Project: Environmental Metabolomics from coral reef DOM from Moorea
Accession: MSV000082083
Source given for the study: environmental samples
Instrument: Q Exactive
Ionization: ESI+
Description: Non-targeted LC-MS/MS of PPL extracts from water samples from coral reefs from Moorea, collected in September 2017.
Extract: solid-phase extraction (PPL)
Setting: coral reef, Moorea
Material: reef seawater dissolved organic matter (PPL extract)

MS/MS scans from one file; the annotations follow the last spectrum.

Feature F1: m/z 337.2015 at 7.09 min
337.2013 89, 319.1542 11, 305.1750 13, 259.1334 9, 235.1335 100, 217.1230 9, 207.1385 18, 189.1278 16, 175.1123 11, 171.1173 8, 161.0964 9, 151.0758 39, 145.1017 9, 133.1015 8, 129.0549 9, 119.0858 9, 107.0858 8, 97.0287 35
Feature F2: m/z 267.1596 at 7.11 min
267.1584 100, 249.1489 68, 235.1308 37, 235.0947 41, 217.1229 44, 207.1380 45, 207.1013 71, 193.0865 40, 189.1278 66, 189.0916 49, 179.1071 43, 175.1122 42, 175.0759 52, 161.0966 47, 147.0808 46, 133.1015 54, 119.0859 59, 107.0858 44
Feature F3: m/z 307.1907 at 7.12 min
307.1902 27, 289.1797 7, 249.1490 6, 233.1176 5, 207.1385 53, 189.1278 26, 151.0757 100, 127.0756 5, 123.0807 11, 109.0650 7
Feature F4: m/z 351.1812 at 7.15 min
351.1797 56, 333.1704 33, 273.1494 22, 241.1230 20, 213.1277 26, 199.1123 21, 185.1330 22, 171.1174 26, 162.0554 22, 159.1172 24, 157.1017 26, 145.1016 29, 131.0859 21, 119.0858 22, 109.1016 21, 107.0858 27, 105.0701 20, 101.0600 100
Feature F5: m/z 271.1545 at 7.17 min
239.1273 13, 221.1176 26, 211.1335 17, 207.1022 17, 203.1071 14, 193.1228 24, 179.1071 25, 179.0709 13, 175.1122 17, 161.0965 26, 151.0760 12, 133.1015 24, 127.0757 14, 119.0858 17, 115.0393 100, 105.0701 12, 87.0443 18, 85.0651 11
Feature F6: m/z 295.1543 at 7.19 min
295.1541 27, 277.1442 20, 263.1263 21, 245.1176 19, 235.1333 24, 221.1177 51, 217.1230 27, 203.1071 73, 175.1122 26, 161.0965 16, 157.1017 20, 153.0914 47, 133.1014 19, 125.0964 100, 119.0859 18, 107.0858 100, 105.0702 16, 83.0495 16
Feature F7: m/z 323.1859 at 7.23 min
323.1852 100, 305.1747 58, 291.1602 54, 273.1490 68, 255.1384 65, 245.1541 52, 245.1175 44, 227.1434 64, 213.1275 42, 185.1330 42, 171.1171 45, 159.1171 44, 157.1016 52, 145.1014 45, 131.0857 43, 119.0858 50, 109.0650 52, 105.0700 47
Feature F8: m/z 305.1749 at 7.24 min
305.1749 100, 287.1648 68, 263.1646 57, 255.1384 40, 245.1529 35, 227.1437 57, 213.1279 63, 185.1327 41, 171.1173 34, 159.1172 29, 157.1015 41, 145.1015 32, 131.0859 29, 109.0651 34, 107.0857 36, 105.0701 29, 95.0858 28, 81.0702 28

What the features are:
F1 (337.2015): Ion formula C19H29O5+; adduct and structure open. Estimated probability 1.00.
Annotated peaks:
  m/z 97.0287 C5H5O2+
  m/z 107.0858 C8H11+
  m/z 119.0858 C9H11+
  m/z 129.0549 C6H9O3+
  m/z 133.1015 C10H13+
  m/z 145.1017 C11H13+ (C8H16O5 lost)
  m/z 151.0758 C9H11O2+ (C10H18O3 lost)
  m/z 161.0964 C11H13O+ (C8H16O4 lost)
  m/z 171.1173 C13H15+ (C6H14O5 lost)
  m/z 175.1123 C12H15O+ (C7H14O4 lost)
  m/z 189.1278 C13H17O+ (C6H12O4 lost)
  m/z 207.1385 C13H19O2+ (C6H10O3 lost)
  m/z 217.1230 C14H17O2+ (C5H12O3 lost)
  m/z 235.1335 C14H19O3+ (C5H10O2 lost)
  m/z 259.1334 C16H19O3+ (C3H10O2 lost)
  m/z 305.1750 C18H25O4+ (CH4O lost)
  m/z 337.2013 C19H29O5+ precursor
F2 (267.1596): Ion formula C15H23O4+; adduct and structure open. Estimated probability 1.00.
Annotated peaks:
  m/z 107.0858 C8H11+ (C7H12O4 lost)
  m/z 119.0859 C9H11+ (C6H12O4 lost)
  m/z 133.1015 C10H13+ (C5H10O4 lost)
  m/z 147.0808 C10H11O+ (C5H12O3 lost)
  m/z 161.0966 C11H13O+ (C4H10O3 lost)
  m/z 175.1122 C12H15O+ (C3H8O3 lost)
  m/z 179.1071 C11H15O2+ (C4H8O2 lost)
  m/z 189.0916 C12H13O2+ (C3H10O2 lost)
  m/z 189.1278 C13H17O+ (C2H6O3 lost)
  m/z 193.0865 C11H13O3+ (C4H10O lost)
  m/z 207.1013 C12H15O3+ (C3H8O lost)
  m/z 207.1380 C13H19O2+ (C2H4O2 lost)
  m/z 217.1229 C14H17O2+ (CH6O2 lost)
  m/z 249.1489 C15H21O3+ (H2O lost)
  m/z 267.1584 C15H23O4+ precursor
F3 (307.1907): Ion formula C18H27O4+; adduct and structure open.
Annotated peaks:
  m/z 109.0650 C7H9O+ (C11H18O3 lost)
  m/z 123.0807 C8H11O+ (C10H16O3 lost)
  m/z 127.0756 C7H11O2+ (C11H16O2 lost)
  m/z 151.0757 C9H11O2+ (C9H16O2 lost)
  m/z 189.1278 C13H17O+ (C5H10O3 lost)
  m/z 207.1385 C13H19O2+ (C5H8O2 lost)
  m/z 233.1176 C14H17O3+ (C4H10O lost)
  m/z 249.1490 C15H21O3+ (C3H6O lost)
  m/z 289.1797 C18H25O3+ (H2O lost)
  m/z 307.1902 C18H27O4+ precursor
F4 (351.1812): Ion C19H27O6+, likely [M+H]+ of C19H26O6; structure open.
Annotated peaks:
  m/z 101.0600 C5H9O2+
  m/z 105.0701 C8H9+
  m/z 107.0858 C8H11+
  m/z 109.1016 C8H13+
  m/z 119.0858 C9H11+
  m/z 131.0859 C10H11+
  m/z 145.1016 C11H13+
  m/z 157.1017 C12H13+ (C7H14O6 lost)
  m/z 159.1172 C12H15+ (C7H12O6 lost)
  m/z 171.1174 C13H15+ (C6H12O6 lost)
  m/z 185.1330 C14H17+ (C5H10O6 lost)
  m/z 199.1123 C14H15O+ (C5H12O5 lost)
  m/z 213.1277 C15H17O+ (C4H10O5 lost)
  m/z 241.1230 C16H17O2+ (C3H10O4 lost)
  m/z 273.1494 C17H21O3+ (C2H6O3 lost)
  m/z 333.1704 C19H25O5+ (H2O lost)
  m/z 351.1797 C19H27O6+ precursor
F5 (271.1545): Ion formula C14H23O5+; adduct and structure open.
Annotated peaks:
  m/z 85.0651 C5H9O+ (C9H14O4 lost)
  m/z 87.0443 C4H7O2+ (C10H16O3 lost)
  m/z 105.0701 C8H9+ (C6H14O5 lost)
  m/z 115.0393 C5H7O3+ (C9H16O2 lost)
  m/z 119.0858 C9H11+ (C5H12O5 lost)
  m/z 127.0757 C7H11O2+ (C7H12O3 lost)
  m/z 133.1015 C10H13+ (C4H10O5 lost)
  m/z 151.0760 C9H11O2+ (C5H12O3 lost)
  m/z 161.0965 C11H13O+ (C3H10O4 lost)
  m/z 175.1122 C12H15O+ (C2H8O4 lost)
  m/z 179.1071 C11H15O2+ (C3H8O3 lost)
  m/z 193.1228 C12H17O2+ (C2H6O3 lost)
  m/z 203.1071 C13H15O2+ (CH8O3 lost)
  m/z 207.1022 C12H15O3+ (C2H8O2 lost)
  m/z 211.1335 C12H19O3+ (C2H4O2 lost)
  m/z 221.1176 C13H17O3+ (CH6O2 lost)
  m/z 239.1273 C13H19O4+ (CH4O lost)
F6 (295.1543): Ion formula C16H23O5+; adduct and structure open.
Annotated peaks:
  m/z 83.0495 C5H7O+
  m/z 105.0702 C8H9+ (C8H14O5 lost)
  m/z 107.0858 C8H11+ (C8H12O5 lost)
  m/z 119.0859 C9H11+ (C7H12O5 lost)
  m/z 125.0964 C8H13O+ (C8H10O4 lost)
  m/z 133.1014 C10H13+ (C6H10O5 lost)
  m/z 153.0914 C9H13O2+ (C7H10O3 lost)
  m/z 157.1017 C12H13+ (C4H10O5 lost)
  m/z 161.0965 C11H13O+ (C5H10O4 lost)
  m/z 175.1122 C12H15O+ (C4H8O4 lost)
  m/z 203.1071 C13H15O2+ (C3H8O3 lost)
  m/z 217.1230 C14H17O2+ (C2H6O3 lost)
  m/z 221.1177 C13H17O3+ (C3H6O2 lost)
  m/z 235.1333 C14H19O3+ (C2H4O2 lost)
  m/z 245.1176 C15H17O3+ (CH6O2 lost)
  m/z 277.1442 C16H21O4+ (H2O lost)
  m/z 295.1541 C16H23O5+ precursor
F7 (323.1859): Ion C18H27O5+, likely [M+H]+ of C18H26O5; structure open.
Annotated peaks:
  m/z 105.0700 C8H9+
  m/z 109.0650 C7H9O+
  m/z 119.0858 C9H11+
  m/z 131.0857 C10H11+ (C8H16O5 lost)
  m/z 145.1014 C11H13+ (C7H14O5 lost)
  m/z 157.1016 C12H13+ (C6H14O5 lost)
  m/z 159.1171 C12H15+ (C6H12O5 lost)
  m/z 171.1171 C13H15+ (C5H12O5 lost)
  m/z 185.1330 C14H17+ (C4H10O5 lost)
  m/z 213.1275 C15H17O+ (C3H10O4 lost)
  m/z 227.1434 C16H19O+ (C2H8O4 lost)
  m/z 245.1175 C15H17O3+ (C3H10O2 lost)
  m/z 245.1541 C16H21O2+ (C2H6O3 lost)
  m/z 255.1384 C17H19O2+ (CH8O3 lost)
  m/z 273.1490 C17H21O3+ (CH6O2 lost)
  m/z 291.1602 C17H23O4+ (CH4O lost)
  m/z 305.1747 C18H25O4+ (H2O lost)
  m/z 323.1852 C18H27O5+ precursor
F8 (305.1749): Ion formula C18H25O4+; adduct and structure open. Estimated probability 1.00.
Annotated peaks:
  m/z 81.0702 C6H9+
  m/z 95.0858 C7H11+
  m/z 105.0701 C8H9+
  m/z 107.0857 C8H11+ (C10H14O4 lost)
  m/z 109.0651 C7H9O+ (C11H16O3 lost)
  m/z 131.0859 C10H11+ (C8H14O4 lost)
  m/z 145.1015 C11H13+ (C7H12O4 lost)
  m/z 157.1015 C12H13+ (C6H12O4 lost)
  m/z 159.1172 C12H15+ (C6H10O4 lost)
  m/z 171.1173 C13H15+ (C5H10O4 lost)
  m/z 185.1327 C14H17+ (C4H8O4 lost)
  m/z 213.1279 C15H17O+ (C3H8O3 lost)
  m/z 227.1437 C16H19O+ (C2H6O3 lost)
  m/z 255.1384 C17H19O2+ (CH6O2 lost)
  m/z 263.1646 C16H23O3+ (C2H2O lost)
  m/z 287.1648 C18H23O3+ (H2O lost)
  m/z 305.1749 C18H25O4+ precursor
